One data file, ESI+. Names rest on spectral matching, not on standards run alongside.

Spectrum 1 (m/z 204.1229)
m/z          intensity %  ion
158.117      100          C8H16NO2+ (loss of CH2O2)
204.124      44           C9H18NO4+ (precursor)
159.117      24
102.055      14           C4H8NO2+ (loss of C5H10O2)
177.975      10
110.064      8
Annotation: Composition C9H18NO4+; not identified further. Class: Carboxylic acids and derivatives. Retention 164 s.

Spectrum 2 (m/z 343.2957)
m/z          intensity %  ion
240.231      100          C15H30NO+ (loss of C4H9NO2)
343.293      15           C19H39N2O3+ (precursor)
241.234      14
Annotation: Composition C19H39N2O3+; not identified further. Retention 283 s.

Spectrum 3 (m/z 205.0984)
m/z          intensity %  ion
188.071      100          C11H10NO2+ (loss of NH3)
205.098      43           C11H13N2O2+ (precursor)
189.074      27
146.061      26           C9H8NO+ (loss of C2H5NO)
159.092      14           C10H11N2+ (loss of CH2O2)
76.079       7
200.034      5
144.075      4
169.093      4
144.991      4
170.061      4            C11H8NO+ (loss of H2O + NH3)
Annotation: C11H12N2O2, [M+H]+: Tryptophan or an isomer (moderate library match). NC(Cc1c[nH]c2ccccc12)C(=O)O Could also be O=C(O)CNCc1c[nH]c2ccccc12. Compound class: Organoheterocyclic compounds > Indoles and derivatives. Retention 80 s.

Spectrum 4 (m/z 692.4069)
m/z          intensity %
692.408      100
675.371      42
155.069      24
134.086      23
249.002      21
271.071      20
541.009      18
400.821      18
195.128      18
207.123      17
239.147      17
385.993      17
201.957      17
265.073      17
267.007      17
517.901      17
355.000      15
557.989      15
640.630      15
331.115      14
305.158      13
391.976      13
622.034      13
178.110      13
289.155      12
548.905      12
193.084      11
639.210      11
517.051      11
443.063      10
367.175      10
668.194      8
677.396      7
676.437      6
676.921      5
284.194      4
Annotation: No annotation. Retention 190 s.

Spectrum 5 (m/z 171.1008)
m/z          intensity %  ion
125.096      100          C8H13O+ (loss of CH2O2)
130.014      31
107.089      23
149.101      18
97.102       16           C7H13+ (loss of C2H2O3)
136.082      15
143.990      14
150.010      10
Annotation: Ion C9H15O3+, likely [M+H]+ of C9H14O3; structure open. Retention 196 s.
Chance of each structure for C9H16O4 [M+H-H2O]+: Azelaic acid, O=C(O)CCCCCCCC(=O)O 0.16; something else 0.84

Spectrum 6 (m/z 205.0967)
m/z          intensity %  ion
188.071      100          C11H10NO2+ (loss of NH3)
205.097      25           C11H13N2O2+ (precursor)
189.073      12
146.060      8            C9H8NO+ (loss of C2H5NO)
Annotation: Composition C11H13N2O2+; not identified further. Class: Indoles and derivatives. Retention 106 s.

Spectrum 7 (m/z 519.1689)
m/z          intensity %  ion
271.079      100
503.305      26
272.081      12
283.169      7
133.085      7            C6H13O3+
504.297      7
357.137      5            C13H25O11+ (loss of C7H7NaO3)
315.069      5
177.117      5
479.074      5
281.058      5
367.039      4
501.166      4
Annotation: Ion C20H32NaO14+, likely [2M+Na]+ of C10H16O7; structure open. Class: Carboxylic acids and derivatives. Another ion of the same compound would help confirm this. Retention 175 s.

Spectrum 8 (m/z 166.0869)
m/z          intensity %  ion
166.086      100          C9H12NO2+ (precursor)
120.081      75           C8H10N+ (loss of CH2O2)
121.083      7
149.059      5            C9H9O2+ (loss of NH3)
Annotation: Putatively Phenylalanine (C9H11NO2, [M+H]+): NC(Cc1ccccc1)C(=O)O. Retention 52 s.

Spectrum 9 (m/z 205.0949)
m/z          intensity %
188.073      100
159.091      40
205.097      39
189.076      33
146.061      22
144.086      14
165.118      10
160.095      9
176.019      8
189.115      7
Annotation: Unassigned. Retention 60 s.

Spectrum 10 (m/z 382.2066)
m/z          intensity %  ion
203.090      100          C9H15O5+ (loss of C7H17NO4)
157.048      57
365.181      54           C16H29O9+ (loss of NH3)
291.144      26           C13H23O7+ (loss of C3H9NO2)
231.084      13
135.100      11
204.098      10
183.032      9
319.140      7            C14H23O8+ (loss of C2H9NO)
366.179      6
117.093      6
153.054      5            C8H9O3+
155.030      5
311.033      5
137.091      5
345.154      5
345.246      4
162.069      4
Annotation: Ion C16H32NO9+, likely [M+NH4]+ of C16H28O9; structure open. Retention 243 s.

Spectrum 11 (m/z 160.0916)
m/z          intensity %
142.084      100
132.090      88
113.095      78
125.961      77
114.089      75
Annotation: Unknown. Retention 107 s.

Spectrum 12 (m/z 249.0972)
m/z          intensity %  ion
185.044      100          C8H9O5+ (loss of C2H8O2)
157.050      66           C7H9O4+ (loss of C3H8O3)
203.056      46           C8H11O6+ (loss of C2H6O)
203.091      27           C9H15O5+ (loss of CH2O2)
213.110      19
157.016      15
175.059      13           C7H11O5+ (loss of C3H6O2)
139.003      11
169.074      11
184.984      11
186.052      10           C8H10O5+•
204.063      10
111.003      9
202.100      8
167.013      8
228.175      7
205.090      7
231.058      7
129.014      7
158.051      7
187.075      7
161.046      6
115.040      6
231.128      6
189.052      6
133.054      6
189.110      5
204.094      5
147.115      5
247.198      5
199.080      4            C6H15O7+ (loss of C4H2)
Annotation: Ion C10H17O7+, likely [M+H]+ of C10H16O7; structure open. Class: Carboxylic acids and derivatives. Retention 168 s.
Chance of each structure for C10H16O7 [M+H]+: CCOC(=O)CC(O)(CC(=O)OCC)C(=O)O 0.23; 5-ethoxy-3-ethoxycarbonyl-3-hydroxy-5-oxopentanoic acid, CCOC(=O)CC(O)(CC(=O)O)C(=O)OCC 0.13; 2-ethoxy-2-(2-ethoxy-2-oxoethyl)butanedioic acid, CCOC(=O)CC(CC(=O)O)(OCC)C(=O)O 0.04; something else 0.60

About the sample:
Organism or sample type: Homo sapiens
Instrument: maXis
Preparation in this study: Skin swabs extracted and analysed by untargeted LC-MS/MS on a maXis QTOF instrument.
Clinical group: psoriasis
Material: skin swab
Study: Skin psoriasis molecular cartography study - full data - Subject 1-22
